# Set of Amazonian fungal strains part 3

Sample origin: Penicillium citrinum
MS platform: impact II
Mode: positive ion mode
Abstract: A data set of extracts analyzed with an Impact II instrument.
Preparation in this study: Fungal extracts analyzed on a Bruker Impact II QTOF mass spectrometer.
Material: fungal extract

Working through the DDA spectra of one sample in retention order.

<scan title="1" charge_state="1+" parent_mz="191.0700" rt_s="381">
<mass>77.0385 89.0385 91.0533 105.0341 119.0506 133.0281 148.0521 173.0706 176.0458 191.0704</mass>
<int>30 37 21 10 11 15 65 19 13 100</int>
<ion>"C6H5+" "C7H5+" "C7H7+" "C7H5O+" "" "C8H5O2+" "C9H8O2+•" "" "C10H8O3+•" "C11H11O3+ (precursor)"</ion>
</scan>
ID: The ion is C11H11O3+. Confidence 1.00.

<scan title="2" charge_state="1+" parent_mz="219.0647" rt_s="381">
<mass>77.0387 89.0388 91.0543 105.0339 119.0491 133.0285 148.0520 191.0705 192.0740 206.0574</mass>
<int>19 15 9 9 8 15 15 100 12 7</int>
<ion>"C6H5+" "C7H5+" "C7H7+" "C7H5O+" "C8H7O+" "C8H5O2+" "C9H8O2+•" "C11H11O3+" "" ""</ion>
</scan>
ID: The ion is C12H11O4+. Confidence 1.00.

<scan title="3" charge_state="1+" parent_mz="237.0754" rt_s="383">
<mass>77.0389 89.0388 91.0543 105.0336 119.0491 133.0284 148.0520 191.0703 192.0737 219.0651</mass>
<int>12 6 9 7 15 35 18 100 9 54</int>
<ion>"C6H5+" "C7H5+" "C7H7+" "C7H5O+" "C8H7O+" "C8H5O2+" "C9H8O2+•" "C11H11O3+" "" "C12H11O4+"</ion>
</scan>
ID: Ion C12H13O5+, likely [M+H]+ of C12H12O5; structure open. Confidence 0.99.

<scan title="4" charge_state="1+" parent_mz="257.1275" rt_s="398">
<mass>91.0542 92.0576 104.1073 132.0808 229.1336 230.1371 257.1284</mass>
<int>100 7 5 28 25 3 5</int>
<ion>"C7H7+" "" "" "C9H10N+" "C14H17N2O+" "" "C15H17N2O2+ (precursor)"</ion>
</scan>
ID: The ion is C15H17N2O2+. Confidence 1.00.

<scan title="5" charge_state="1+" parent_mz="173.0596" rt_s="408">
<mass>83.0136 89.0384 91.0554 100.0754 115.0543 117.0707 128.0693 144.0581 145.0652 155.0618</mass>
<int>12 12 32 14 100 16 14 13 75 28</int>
<ion>"C4H3O2+" "C7H5+" "" "" "C9H7+" "C9H9+" "" "C10H8O+•" "C10H9O+" ""</ion>
</scan>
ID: The ion is C11H9O2+. May be an in-source fragment. Confidence 0.99.

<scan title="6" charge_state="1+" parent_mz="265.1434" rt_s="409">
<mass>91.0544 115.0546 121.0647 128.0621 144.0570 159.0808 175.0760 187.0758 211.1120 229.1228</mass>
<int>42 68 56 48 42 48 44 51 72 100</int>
<ion>"C7H7+" "C9H7+" "C8H9O+" "C10H8+•" "C10H8O+•" "C11H11O+" "C11H11O2+" "C12H11O2+" "C15H15O+" "C15H17O2+"</ion>
</scan>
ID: Ion C15H21O4+, likely [M+H]+ of C15H20O4; structure open. Confidence 0.84.
Possible structures for C15H20O4 [M+H]+ (probability): Penicimarin B, COc1cccc2c1C(=O)OC(CCCC(C)O)C2: 0.39; something else: 0.61

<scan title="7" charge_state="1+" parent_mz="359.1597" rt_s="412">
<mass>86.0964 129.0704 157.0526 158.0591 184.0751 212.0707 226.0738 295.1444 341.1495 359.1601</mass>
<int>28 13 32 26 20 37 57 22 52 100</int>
<ion>"C5H12N+" "C10H9+" "C10H7NO+•" "" "C12H10NO+" "C13H10NO2+" "C13H10N2O2+•" "C18H19N2O2+" "C19H21N2O4+" "C19H23N2O5+ (precursor)"</ion>
</scan>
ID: Level 4: C19H22N2O5 | [M+H]+.

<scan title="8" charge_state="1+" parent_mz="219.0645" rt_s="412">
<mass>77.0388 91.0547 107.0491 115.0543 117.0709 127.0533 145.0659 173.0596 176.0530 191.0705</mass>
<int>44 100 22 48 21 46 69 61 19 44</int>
<ion>"C6H5+" "C7H7+" "C7H7O+" "C9H7+" "C9H9+" "C10H7+" "C10H9O+" "C11H9O2+" "" "C11H11O3+"</ion>
</scan>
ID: Ion C12H11O4+, likely [M+H]+ of C12H10O4; structure open. Confidence 0.84.

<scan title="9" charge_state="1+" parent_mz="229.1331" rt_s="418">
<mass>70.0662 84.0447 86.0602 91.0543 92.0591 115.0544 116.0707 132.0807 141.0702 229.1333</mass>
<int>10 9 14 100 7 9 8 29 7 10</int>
<ion>"C4H8N+" "C4H6NO+" "C4H8NO+" "C7H7+" "" "C9H7+" "" "C9H10N+" "C11H9+" "C14H17N2O+ (precursor)"</ion>
</scan>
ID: The ion is C14H17N2O+. Confidence 0.92.

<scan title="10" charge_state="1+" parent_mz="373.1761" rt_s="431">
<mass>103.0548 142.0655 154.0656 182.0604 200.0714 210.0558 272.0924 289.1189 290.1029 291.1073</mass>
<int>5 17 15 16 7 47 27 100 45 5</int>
<ion>"C8H7+" "C10H8N+" "C11H8N+" "C12H8NO+" "C12H10NO2+" "C13H8NO2+" "C15H14NO4+" "C15H17N2O4+" "C15H16NO5+" ""</ion>
</scan>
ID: Ion C20H25N2O5+, likely [M+H]+ of C20H24N2O5; structure open. Class: Pyridines and derivatives. Confidence 0.92.
Possible structures for C20H24N2O5 [M+H]+ (probability): CC(C)CC(=O)NCCn1cc(C(=O)O)c(=O)cc1C(O)c1ccccc1: 0.08; Penipyridone F, CC(C)CC(=O)NC(=O)c1cn(CCO)c(C(O)c2ccccc2)cc1=O: 0.08; CC(C)CC(=O)OC(c1ccccc1)c1cc(=O)c(C(N)=O)cn1CCO: 0.06; something else: 0.78

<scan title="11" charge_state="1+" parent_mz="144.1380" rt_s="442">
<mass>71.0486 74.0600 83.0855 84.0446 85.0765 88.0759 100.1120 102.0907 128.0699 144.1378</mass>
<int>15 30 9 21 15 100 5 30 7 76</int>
<ion>"C4H7O+" "C3H8NO+" "C6H11+" "" "" "C4H10NO+" "C6H14N+" "C5H12NO+" "" "C8H18NO+ (precursor)"</ion>
</scan>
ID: Ion C8H18NO+, likely [M+H]+ of C8H17NO; structure open. Class: Fatty Acyls. Confidence 0.94.
Possible structures for C8H17NO [M+H]+ (probability): 6-methylheptanamide, CC(C)CCCCC(N)=O: 0.10; Octanamide, CCCCCCCC(N)=O: 0.06; something else: 0.84

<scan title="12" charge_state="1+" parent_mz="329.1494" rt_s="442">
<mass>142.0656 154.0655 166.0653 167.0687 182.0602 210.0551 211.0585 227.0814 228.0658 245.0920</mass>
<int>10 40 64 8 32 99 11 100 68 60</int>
<ion>"C10H8N+" "C11H8N+" "C12H8N+" "" "C12H8NO+" "C13H8NO2+" "" "C13H11N2O2+" "C13H10NO3+" "C13H13N2O3+ (*n1cc(C(N)=O)c(=O)cc1C(O)c1ccccc1)"</ion>
</scan>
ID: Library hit: CC(C)CC(=O)n1cc(C(N)=O)c(=O)cc1C(O)c1ccccc1; C18H20N2O4; [M+H]+. Class: Organoheterocyclic compounds / Pyridines and derivatives.

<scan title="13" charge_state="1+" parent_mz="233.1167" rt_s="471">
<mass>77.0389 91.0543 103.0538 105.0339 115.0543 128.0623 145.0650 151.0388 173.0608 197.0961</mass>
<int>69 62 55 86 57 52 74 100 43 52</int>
<ion>"C6H5+" "" "C8H7+" "C7H5O+" "C9H7+" "C10H8+•" "C10H9O+" "C8H7O3+" "C11H9O2+" "C14H13O+"</ion>
</scan>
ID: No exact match. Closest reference: 8-hydroxy-3-(4-hydroxypentyl)-3,4-dihydroisochromen-1-one, CC(O)CCCC1Cc2cccc(O)c2C(=O)O1 ([M+H]+ 251.1278), shifted by -18.0106 (-H2O). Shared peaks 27, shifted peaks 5. That gives C14H17O3+. Treat the relationship as a lead only.

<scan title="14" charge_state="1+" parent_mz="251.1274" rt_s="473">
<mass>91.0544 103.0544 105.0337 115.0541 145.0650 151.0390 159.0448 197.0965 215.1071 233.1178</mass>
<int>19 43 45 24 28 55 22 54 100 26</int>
<ion>"C7H7+" "C8H7+" "C7H5O+" "C9H7+" "C10H9O+" "C8H7O3+" "" "C14H13O+" "C14H15O2+" "C14H17O3+"</ion>
</scan>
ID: Ion C14H19O4+, likely [M+H]+ of C14H18O4; structure open. Class: Benzopyrans. Confidence 0.96.
Possible structures for C14H18O4 [M+H]+ (probability): 8-hydroxy-3-(4-hydroxypentyl)-3,4-dihydroisochromen-1-one, CC(O)CCCC1Cc2cccc(O)c2C(=O)O1: 0.17; something else: 0.83

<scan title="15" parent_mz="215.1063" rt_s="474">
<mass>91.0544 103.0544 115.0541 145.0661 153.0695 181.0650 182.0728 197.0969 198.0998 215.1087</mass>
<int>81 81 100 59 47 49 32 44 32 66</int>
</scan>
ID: No confident match or formula.

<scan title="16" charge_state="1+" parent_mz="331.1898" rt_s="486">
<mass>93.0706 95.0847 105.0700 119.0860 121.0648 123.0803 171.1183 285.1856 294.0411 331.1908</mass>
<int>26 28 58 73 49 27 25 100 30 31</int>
<ion>"C7H9+" "C7H11+" "C8H9+" "C9H11+" "C8H9O+" "C8H11O+" "" "C19H25O2+" "" "C20H27O4+ (precursor)"</ion>
</scan>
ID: The ion is C20H27O4+. Confidence 1.00.

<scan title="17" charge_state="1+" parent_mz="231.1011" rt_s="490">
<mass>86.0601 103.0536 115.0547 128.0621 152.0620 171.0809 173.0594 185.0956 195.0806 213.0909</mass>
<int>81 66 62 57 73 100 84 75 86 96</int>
<ion>"" "C8H7+" "C9H7+" "C10H8+•" "C12H8+•" "C12H11O+" "C11H9O2+" "C13H13O+" "C14H11O+" "C14H13O2+"</ion>
</scan>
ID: The ion is C14H15O3+. Confidence 1.00.
Possible structures for C14H16O4 [M+H-H2O]+ (probability): 8-hydroxy-3-(4-oxopentyl)-3,4-dihydroisochromen-1-one, CC(=O)CCCC1Cc2cccc(O)c2C(=O)O1: 0.22; CC(=O)CCC1CCc2cccc(O)c2C(=O)O1 (in silico): 0.03; CC(=O)CCC1(C)Cc2cccc(O)c2C(=O)O1 (in silico): 0.03; something else: 0.72

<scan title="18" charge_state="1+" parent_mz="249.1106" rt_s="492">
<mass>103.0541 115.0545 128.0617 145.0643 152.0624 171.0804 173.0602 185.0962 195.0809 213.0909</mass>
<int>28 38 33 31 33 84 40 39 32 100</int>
<ion>"C8H7+" "C9H7+" "C10H8+•" "C10H9O+" "C12H8+•" "C12H11O+" "C11H9O2+" "C13H13O+" "C14H11O+" "C14H13O2+"</ion>
</scan>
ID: Ion C14H17O4+, likely [M+H]+ of C14H16O4; structure open. Class: Benzopyrans. Confidence 0.96.
Possible structures for C14H16O4 [M+H]+ (probability): 8-hydroxy-3-(4-oxopentyl)-3,4-dihydroisochromen-1-one, CC(=O)CCCC1Cc2cccc(O)c2C(=O)O1: 0.17; something else: 0.83

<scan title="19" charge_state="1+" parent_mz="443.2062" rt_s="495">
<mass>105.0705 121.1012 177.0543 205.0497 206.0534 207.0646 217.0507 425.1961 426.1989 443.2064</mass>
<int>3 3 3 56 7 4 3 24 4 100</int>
<ion>"C8H9+" "C9H13+" "C10H9O3+" "C11H9O4+" "" "C11H11O4+" "C12H9O4+" "C25H29O6+" "" "C25H31O7+ (precursor)"</ion>
</scan>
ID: Ion C25H31O7+, likely [M+H]+ of C25H30O7; structure open. Confidence 0.92.
Possible structures for C25H30O7 [M+H]+ (probability): Chrodrimanin A, CC1OC(=O)c2c(O)cc3c(c2C1O)CC1C2(C)C=CC(=O)C(C)(C)C2CC(O)C1(C)O3: 0.22; Chrodrimanin P, CC1Cc2c(c(O)cc3c2C(O)C2C4(C)C=CC(=O)C(C)(C)C4CC(O)C2(C)O3)C(=O)O1: 0.11; something else: 0.67

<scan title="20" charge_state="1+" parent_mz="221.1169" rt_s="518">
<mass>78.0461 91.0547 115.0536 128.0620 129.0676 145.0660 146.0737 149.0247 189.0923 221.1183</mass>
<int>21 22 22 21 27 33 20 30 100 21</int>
<ion>"C6H6+•" "C7H7+" "C9H7+" "C10H8+•" "" "" "C10H10O+•" "" "C12H13O2+" "C13H17O3+ (precursor)"</ion>
</scan>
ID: The ion is C13H17O3+. Confidence 0.99.

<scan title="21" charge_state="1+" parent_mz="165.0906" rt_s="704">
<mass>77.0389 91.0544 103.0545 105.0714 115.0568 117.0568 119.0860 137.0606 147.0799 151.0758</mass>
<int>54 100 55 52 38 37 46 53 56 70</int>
<ion>"C6H5+" "C7H7+" "C8H7+" "" "" "" "C9H11+" "C8H9O2+" "C10H11O+" "C9H11O2+"</ion>
</scan>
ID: The ion is C10H13O2+. Confidence 1.00.

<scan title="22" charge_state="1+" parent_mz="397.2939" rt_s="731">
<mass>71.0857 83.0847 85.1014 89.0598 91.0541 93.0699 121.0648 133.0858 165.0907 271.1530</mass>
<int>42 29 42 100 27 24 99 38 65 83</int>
<ion>"C5H11+" "C6H11+" "C6H13+" "" "C7H7+" "C7H9+" "C8H9O+" "" "C10H13O2+" "C14H23O5+"</ion>
</scan>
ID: Ion C23H41O5+, likely [M+H]+ of C23H40O5; structure open. Confidence 0.94.
Possible structures for C23H40O5 [M+H]+ (probability): nonoxynol 4, CCCCCCCCCc1ccc(OCCOCCOCCOCCO)cc1: 0.29; CCCCCCC(C)(C)c1ccc(OCCOCCOCCOCCO)cc1: 0.12; something else: 0.59

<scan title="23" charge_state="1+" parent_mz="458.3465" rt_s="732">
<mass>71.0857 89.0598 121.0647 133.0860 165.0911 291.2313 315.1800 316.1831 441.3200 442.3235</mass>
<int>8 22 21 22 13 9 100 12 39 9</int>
<ion>"C5H11+" "" "C8H9O+" "" "C10H13O2+" "" "C16H27O6+" "" "C25H45O6+" ""</ion>
</scan>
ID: Ion C25H48NO6+, likely [M+NH4]+ of C25H44O6; structure open. Confidence 0.96.
Possible structures for C25H44O6 [M+NH4]+ (probability): CCCCCCC(C)(C)c1ccc(OCCOCCOCCOCCOCCO)cc1: 0.50; CCCCCCCCCc1ccc(OCCOCCOCCOCCOCCO)cc1: 0.06; CCC(C)CCC(CC)c1ccc(OCCOCCOCCOCCOCCO)cc1: 0.04; CCCCCC(C)(CC)c1ccc(OCCOCCOCCOCCOCCO)cc1: 0.04; something else: 0.36

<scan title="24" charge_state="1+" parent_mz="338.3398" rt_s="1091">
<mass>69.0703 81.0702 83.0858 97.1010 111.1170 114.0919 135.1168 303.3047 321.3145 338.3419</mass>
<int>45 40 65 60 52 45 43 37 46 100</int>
<ion>"C5H9+" "C6H9+" "C6H11+" "C7H13+" "C8H15+" "C6H12NO+" "C10H15+" "C22H39+" "C22H41O+" "C22H44NO+ (precursor)"</ion>
</scan>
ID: Lipid FA 22:1 amide (C22H43NO, [M+H]+), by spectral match.
